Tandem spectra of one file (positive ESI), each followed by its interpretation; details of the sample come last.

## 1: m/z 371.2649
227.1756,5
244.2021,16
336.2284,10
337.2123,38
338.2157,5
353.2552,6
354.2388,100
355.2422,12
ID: Main product ions: 354.2388 C18H32N3O4+, 353.2552 C18H33N4O3+, 336.2284 C18H30N3O3+, 244.2021 C12H26N3O2+, 227.1756 C12H23N2O2+. C18H35N4O4+; most likely C18H34N4O4 as [M+H]+. No structure assigned. Retention time: 17.1 min.
Possible structures for C18H34N4O4 [M+H]+ (probability): 0.31 N'-[6-[(6-amino-6-oxohexanoyl)amino]hexyl]hexanediamide, NC(=O)CCCCC(=O)NCCCCCCNC(=O)CCCCC(N)=O; 0.69 other

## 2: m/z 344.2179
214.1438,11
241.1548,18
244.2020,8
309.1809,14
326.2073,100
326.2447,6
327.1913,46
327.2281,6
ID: Fragment formulas: 327.1913 C16H27N2O5+, 326.2073 C16H28N3O4+, 309.1809 C16H25N2O4+, 241.1548 C12H21N2O3+. C16H30N3O5+; most likely C16H29N3O5 as [M+H]+. No structure assigned. Retention time: 17.2 min.

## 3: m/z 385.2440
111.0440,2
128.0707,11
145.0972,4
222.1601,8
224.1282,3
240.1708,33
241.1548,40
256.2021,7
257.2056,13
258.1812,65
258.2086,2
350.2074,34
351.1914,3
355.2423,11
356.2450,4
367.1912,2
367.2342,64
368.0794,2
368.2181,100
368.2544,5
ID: Fragment formulas: 368.2181 C18H30N3O5+, 367.2342 C18H31N4O4+, 258.1812 C12H24N3O3+, 241.1548 C12H21N2O3+. C18H33N4O5+; most likely C18H32N4O5 as [M+H]+. No structure assigned. Retention time: 17.3 min.

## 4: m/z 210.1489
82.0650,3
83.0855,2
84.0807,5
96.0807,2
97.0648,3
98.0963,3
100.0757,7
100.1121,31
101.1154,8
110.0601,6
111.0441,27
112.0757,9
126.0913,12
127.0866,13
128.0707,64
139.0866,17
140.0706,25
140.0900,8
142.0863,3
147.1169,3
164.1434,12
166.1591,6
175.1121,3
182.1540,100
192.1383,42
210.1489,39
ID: Ion formula C12H20NO2+; adduct and structure open. Possibly formed in the source. Retention time: 17.6 min.

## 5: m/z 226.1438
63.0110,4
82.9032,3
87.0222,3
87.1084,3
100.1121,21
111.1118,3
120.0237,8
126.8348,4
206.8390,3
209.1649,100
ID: Unassigned. Retention time: 17.8 min.

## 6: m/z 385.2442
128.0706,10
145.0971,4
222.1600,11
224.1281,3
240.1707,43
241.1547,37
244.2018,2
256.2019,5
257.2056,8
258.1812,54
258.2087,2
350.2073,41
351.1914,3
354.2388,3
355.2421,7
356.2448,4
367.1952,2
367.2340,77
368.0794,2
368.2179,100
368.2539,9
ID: C18H33N4O5+; most likely C18H32N4O5 as [M+H]+. No structure assigned. Retention time: 17.9 min.

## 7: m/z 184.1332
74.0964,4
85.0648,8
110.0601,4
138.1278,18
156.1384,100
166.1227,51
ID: C10H18NO2+; most likely C10H17NO2 as [M+H]+. No structure assigned. Retention time: 19.5 min.

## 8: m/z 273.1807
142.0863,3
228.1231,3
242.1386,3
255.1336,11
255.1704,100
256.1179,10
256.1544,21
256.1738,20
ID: C13H25N2O4+; most likely C13H24N2O4 as [M+H]+. No structure assigned. Retention time: 19.9 min.

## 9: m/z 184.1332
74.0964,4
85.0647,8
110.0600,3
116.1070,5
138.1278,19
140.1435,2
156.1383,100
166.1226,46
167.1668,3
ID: C10H18NO2+; most likely C10H17NO2 as [M+H]+. No structure assigned. Retention time: 20.1 min.

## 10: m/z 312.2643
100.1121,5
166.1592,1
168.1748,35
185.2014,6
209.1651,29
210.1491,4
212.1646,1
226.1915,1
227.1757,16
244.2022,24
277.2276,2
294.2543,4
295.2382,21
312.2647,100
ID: C17H34N3O2+; most likely C17H33N3O2 as [M+H]+. No structure assigned. Retention time: 20.3 min.

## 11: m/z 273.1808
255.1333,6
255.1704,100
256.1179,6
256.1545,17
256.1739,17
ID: C13H25N2O4+; most likely C13H24N2O4 as [M+H]+. No structure assigned. Retention time: 20.5 min.

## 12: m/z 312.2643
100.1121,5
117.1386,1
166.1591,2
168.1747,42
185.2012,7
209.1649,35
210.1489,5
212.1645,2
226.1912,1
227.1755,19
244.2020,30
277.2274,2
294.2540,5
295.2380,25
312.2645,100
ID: Main product ions: 209.1649 C12H21N2O+, 168.1747 C11H22N+. C17H34N3O2+; most likely C17H33N3O2 as [M+H]+. No structure assigned. Retention time: 20.9 min.

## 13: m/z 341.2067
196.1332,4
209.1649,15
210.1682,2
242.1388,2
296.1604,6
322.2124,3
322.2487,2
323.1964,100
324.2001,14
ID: Formula only (level 4): C17H28N2O5, [M+H]+. Retention time: 23.2 min.

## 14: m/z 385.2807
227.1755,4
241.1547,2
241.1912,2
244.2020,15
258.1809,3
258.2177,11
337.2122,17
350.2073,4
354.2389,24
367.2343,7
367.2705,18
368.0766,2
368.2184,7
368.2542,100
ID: Assigned ions: 368.2542 C19H34N3O4+, 367.2705 C19H35N4O3+, 354.2389 C18H32N3O4+. C19H37N4O4+; most likely C19H36N4O4 as [M+H]+. No structure assigned. Likely class: Carboxylic acids and derivatives. Retention time: 23.7 min.

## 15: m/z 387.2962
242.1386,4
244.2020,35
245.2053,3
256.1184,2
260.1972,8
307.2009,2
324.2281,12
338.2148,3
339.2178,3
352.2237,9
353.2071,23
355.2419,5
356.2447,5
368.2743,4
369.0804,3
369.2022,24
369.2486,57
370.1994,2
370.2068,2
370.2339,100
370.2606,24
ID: No annotation. Retention time: 24.2 min.

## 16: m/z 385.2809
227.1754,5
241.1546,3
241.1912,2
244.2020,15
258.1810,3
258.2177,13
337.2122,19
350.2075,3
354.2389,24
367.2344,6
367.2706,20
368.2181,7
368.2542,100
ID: C19H37N4O4+; most likely C19H36N4O4 as [M+H]+. No structure assigned. Likely class: Carboxylic acids and derivatives. Retention time: 24.3 min.

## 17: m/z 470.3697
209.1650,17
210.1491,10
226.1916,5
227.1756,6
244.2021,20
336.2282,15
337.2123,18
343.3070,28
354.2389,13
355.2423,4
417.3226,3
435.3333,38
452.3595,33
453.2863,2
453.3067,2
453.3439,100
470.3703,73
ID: C24H48N5O4+; most likely C24H47N5O4 as [M+H]+. No structure assigned. Retention time: 24.6 min.

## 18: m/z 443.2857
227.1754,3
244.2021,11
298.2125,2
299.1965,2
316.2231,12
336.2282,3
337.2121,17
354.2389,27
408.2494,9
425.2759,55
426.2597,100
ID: Peaks explained: 426.2597 C21H36N3O6+, 425.2759 C21H37N4O5+, 354.2389 C18H32N3O4+. C21H39N4O6+; most likely C21H38N4O6 as [M+H]+. No structure assigned. Likely class: Carboxylic acids and derivatives. Retention time: 25.6 min.

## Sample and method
Source given for the study: environmental samples
Instrument: LTQ Orbitrap Velos Pro
This injection: treatment: DBNPA biocide; health: hydraulic fracturing unimpacted; setting: East Elk stream; time: day 0; material: stream water; microcosm type: abiotic
Data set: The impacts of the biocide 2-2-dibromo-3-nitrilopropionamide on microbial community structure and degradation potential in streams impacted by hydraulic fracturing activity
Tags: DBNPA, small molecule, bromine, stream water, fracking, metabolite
